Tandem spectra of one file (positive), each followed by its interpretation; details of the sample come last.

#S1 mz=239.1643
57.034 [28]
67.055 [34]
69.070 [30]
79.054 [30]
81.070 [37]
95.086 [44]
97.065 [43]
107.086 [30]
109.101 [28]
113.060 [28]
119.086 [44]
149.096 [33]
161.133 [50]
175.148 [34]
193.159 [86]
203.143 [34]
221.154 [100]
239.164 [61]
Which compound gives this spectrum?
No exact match. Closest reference: 1-methyl-4-(6-methylhept-5-en-2-yl)-2,3-dioxabicyclo[2.2.2]oct-5-ene, CC(C)=CCCC(C)C12C=CC(C)(CC1)OO2 ([M+H]+ 237.1849), shifted by +1.9793 (+O -CH2). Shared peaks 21, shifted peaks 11. Likely C14H22O3, observed as [M+H]+. The scaffold is a hypothesis. Observed at 159 s.
Fragment ions: m/z 57.034 C3H5O+ loss of C11H18O2; m/z 67.055 C5H7+ loss of C9H16O3; m/z 69.070 C5H9+ loss of C9H14O3; m/z 79.054 C6H7+ loss of C8H16O3; m/z 81.070 C6H9+ loss of C8H14O3; m/z 95.086 C7H11+ loss of C7H12O3; m/z 97.065 C6H9O+ loss of C8H14O2; m/z 107.086 C8H11+ loss of C6H12O3; m/z 109.101 C8H13+ loss of C6H10O3; m/z 113.060 C6H9O2+ loss of C8H14O; m/z 119.086 C9H11+ loss of C5H12O3; m/z 149.096 C10H13O+ loss of C4H10O2; m/z 161.133 C12H17+ loss of C2H6O3; m/z 175.148 C13H19+ loss of CH2O2 + H2O; m/z 193.159 C13H21O+ loss of CH2O2; m/z 203.143 C14H19O+ loss of 2 H2O; m/z 221.154 C14H21O2+ loss of H2O; m/z 239.164 precursor

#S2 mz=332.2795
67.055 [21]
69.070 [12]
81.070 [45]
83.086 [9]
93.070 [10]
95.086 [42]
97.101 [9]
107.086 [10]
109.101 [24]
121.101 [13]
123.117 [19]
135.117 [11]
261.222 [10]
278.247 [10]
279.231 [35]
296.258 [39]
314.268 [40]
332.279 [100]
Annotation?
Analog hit: FA 18:1;O2 | [M+H]+ | delta +17.0265 | +H3N. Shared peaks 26, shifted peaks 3. Ion formula C18H38NO4+. The scaffold is a hypothesis. Observed at 155 s.
Fragment ions: m/z 67.055 C5H7+; m/z 69.070 C5H9+; m/z 81.070 C6H9+; m/z 83.086 C6H11+; m/z 93.070 C7H9+; m/z 95.086 C7H11+; m/z 97.101 C7H13+; m/z 107.086 C8H11+; m/z 109.101 C8H13+; m/z 121.101 C9H13+; m/z 123.117 C9H15+; m/z 135.117 C10H15+ loss of C8H23NO4; m/z 261.222 C18H29O+ loss of H9NO3; m/z 278.247 C18H32NO+ loss of 3 H2O; m/z 279.231 C18H31O2+ loss of 2 H2O + NH3; m/z 296.258 C18H34NO2+ loss of 2 H2O; m/z 332.279 precursor

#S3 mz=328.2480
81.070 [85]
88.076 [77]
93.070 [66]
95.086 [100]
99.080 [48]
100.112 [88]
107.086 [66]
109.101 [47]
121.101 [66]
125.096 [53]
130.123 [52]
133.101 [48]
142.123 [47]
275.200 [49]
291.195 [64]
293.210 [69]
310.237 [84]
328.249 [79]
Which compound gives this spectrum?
Ion formula C18H34NO4+; adduct and structure open. Confidence 0.99. Observed at 161 s.
Fragment ions: m/z 81.070 C6H9+; m/z 88.076 C4H10NO+; m/z 93.070 C7H9+; m/z 95.086 C7H11+; m/z 99.080 C6H11O+; m/z 100.112 C6H14N+; m/z 107.086 C8H11+; m/z 109.101 C8H13+; m/z 121.101 C9H13+; m/z 125.096 C8H13O+; m/z 130.123 C7H16NO+ loss of C11H18O3; m/z 133.101 C10H13+ loss of C8H21NO4; m/z 142.123 C8H16NO+ loss of C10H18O3; m/z 275.200 C18H27O2+ loss of 2 H2O + NH3; m/z 293.210 C18H29O3+ loss of H2O + NH3; m/z 310.237 C18H32NO3+ loss of H2O; m/z 328.249 precursor

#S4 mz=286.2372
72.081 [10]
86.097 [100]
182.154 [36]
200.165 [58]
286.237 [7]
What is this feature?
Ion formula C16H32NO3+; adduct and structure open. Confidence 0.98. Observed at 161 s.
Fragment ions: m/z 72.081 C4H10N+; m/z 86.097 C5H12N+; m/z 182.154 C11H20NO+ loss of C5H12O2; m/z 200.165 C11H22NO2+ loss of C5H10O; m/z 286.237 precursor

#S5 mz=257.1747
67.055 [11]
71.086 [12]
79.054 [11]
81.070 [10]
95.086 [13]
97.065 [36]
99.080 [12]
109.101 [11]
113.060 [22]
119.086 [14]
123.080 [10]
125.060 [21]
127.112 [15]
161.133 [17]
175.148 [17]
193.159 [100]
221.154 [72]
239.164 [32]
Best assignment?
Ion formula C14H25O4+; adduct and structure open. Confidence 1.00. Observed at 158 s.
Fragment ions: m/z 67.055 C5H7+ loss of C9H18O4; m/z 71.086 C5H11+ loss of C9H14O4; m/z 79.054 C6H7+ loss of C8H18O4; m/z 81.070 C6H9+ loss of C8H16O4; m/z 95.086 C7H11+ loss of C7H14O4; m/z 97.065 C6H9O+ loss of C8H16O3; m/z 99.080 C6H11O+ loss of C8H14O3; m/z 109.101 C8H13+ loss of C6H12O4; m/z 113.060 C6H9O2+ loss of C8H16O2; m/z 119.086 C9H11+ loss of C5H14O4; m/z 123.080 C8H11O+ loss of C6H14O3; m/z 125.060 C7H9O2+ loss of C7H16O2; m/z 127.112 C8H15O+ loss of C6H10O3; m/z 161.133 C12H17+ loss of C2H8O4; m/z 175.148 C13H19+ loss of CH6O4; m/z 193.159 C13H21O+ loss of CH2O2 + H2O; m/z 221.154 C14H21O2+ loss of 2 H2O; m/z 239.164 C14H23O3+ loss of H2O

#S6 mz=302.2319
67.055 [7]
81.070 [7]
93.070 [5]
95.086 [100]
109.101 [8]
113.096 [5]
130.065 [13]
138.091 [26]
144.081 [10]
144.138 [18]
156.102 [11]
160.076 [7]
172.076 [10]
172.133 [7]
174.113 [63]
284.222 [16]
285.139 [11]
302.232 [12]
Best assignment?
C16H32NO4+; most likely C16H31NO4 as [M+H]+. No structure assigned. Confidence 0.81. Observed at 157 s.
Fragment ions: m/z 67.055 C5H7+; m/z 81.070 C6H9+; m/z 93.070 C7H9+; m/z 95.086 C7H11+; m/z 109.101 C8H13+ loss of C8H19NO4; m/z 113.096 C7H13O+ loss of C9H19NO3; m/z 130.065 C9H8N+ loss of C7H24O4; m/z 138.091 C8H12NO+ loss of C8H20O3; m/z 144.081 C10H10N+ loss of C6H22O4; m/z 144.138 C8H18NO+ loss of C8H14O3; m/z 156.102 C8H14NO2+ loss of C8H18O2; m/z 172.133 C9H18NO2+ loss of C7H14O2; m/z 174.113 C8H16NO3+ loss of C8H16O; m/z 284.222 C16H30NO3+ loss of H2O; m/z 302.232 precursor

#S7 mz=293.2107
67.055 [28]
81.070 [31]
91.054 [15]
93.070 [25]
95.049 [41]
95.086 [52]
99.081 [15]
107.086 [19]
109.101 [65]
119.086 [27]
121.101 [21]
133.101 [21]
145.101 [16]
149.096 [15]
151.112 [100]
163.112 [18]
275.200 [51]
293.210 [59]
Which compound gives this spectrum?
Ion formula C18H29O3+; adduct and structure open. Likely class: Fatty Acyls. Confidence 1.00. Observed at 155 s.
Fragment ions: m/z 67.055 C5H7+; m/z 81.070 C6H9+; m/z 91.054 C7H7+; m/z 93.070 C7H9+; m/z 95.049 C6H7O+ loss of C12H22O2; m/z 95.086 C7H11+ loss of C11H18O3; m/z 99.081 C6H11O+ loss of C12H18O2; m/z 107.086 C8H11+ loss of C10H18O3; m/z 109.101 C8H13+ loss of C10H16O3; m/z 119.086 C9H11+ loss of C9H18O3; m/z 121.101 C9H13+ loss of C9H16O3; m/z 133.101 C10H13+ loss of C8H16O3; m/z 145.101 C11H13+ loss of C7H16O3; m/z 149.096 C10H13O+ loss of C8H16O2; m/z 151.112 C10H15O+ loss of C8H14O2; m/z 163.112 C11H15O+ loss of C7H14O2; m/z 275.200 C18H27O2+ loss of H2O; m/z 293.210 precursor

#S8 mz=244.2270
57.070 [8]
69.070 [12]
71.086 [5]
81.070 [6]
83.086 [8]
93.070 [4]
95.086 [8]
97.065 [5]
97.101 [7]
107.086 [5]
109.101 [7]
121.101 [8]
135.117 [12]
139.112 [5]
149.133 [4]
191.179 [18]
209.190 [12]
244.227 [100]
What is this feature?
Ion formula C14H30NO2+; adduct and structure open. Confidence 1.00. Observed at 162 s.
Fragment ions: m/z 57.070 C4H9+ loss of C10H21NO2; m/z 69.070 C5H9+ loss of C9H21NO2; m/z 71.086 C5H11+ loss of C9H19NO2; m/z 81.070 C6H9+ loss of C8H21NO2; m/z 83.086 C6H11+ loss of C8H19NO2; m/z 93.070 C7H9+ loss of C7H21NO2; m/z 95.086 C7H11+ loss of C7H19NO2; m/z 97.065 C6H9O+ loss of C8H21NO; m/z 97.101 C7H13+ loss of C7H17NO2; m/z 107.086 C8H11+ loss of C6H19NO2; m/z 109.101 C8H13+ loss of C6H17NO2; m/z 121.101 C9H13+ loss of C5H17NO2; m/z 149.133 C11H17+ loss of C3H13NO2; m/z 191.179 C14H23+ loss of 2 H2O + NH3; m/z 209.190 C14H25O+ loss of H2O + NH3; m/z 244.227 precursor

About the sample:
Source given for the study: environmental samples
Instrument: Q Exactive
Preparation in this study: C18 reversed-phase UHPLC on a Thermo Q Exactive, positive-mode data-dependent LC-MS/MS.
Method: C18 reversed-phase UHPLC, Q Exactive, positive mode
Dataset: EMP 500 Metabolomics
Accession: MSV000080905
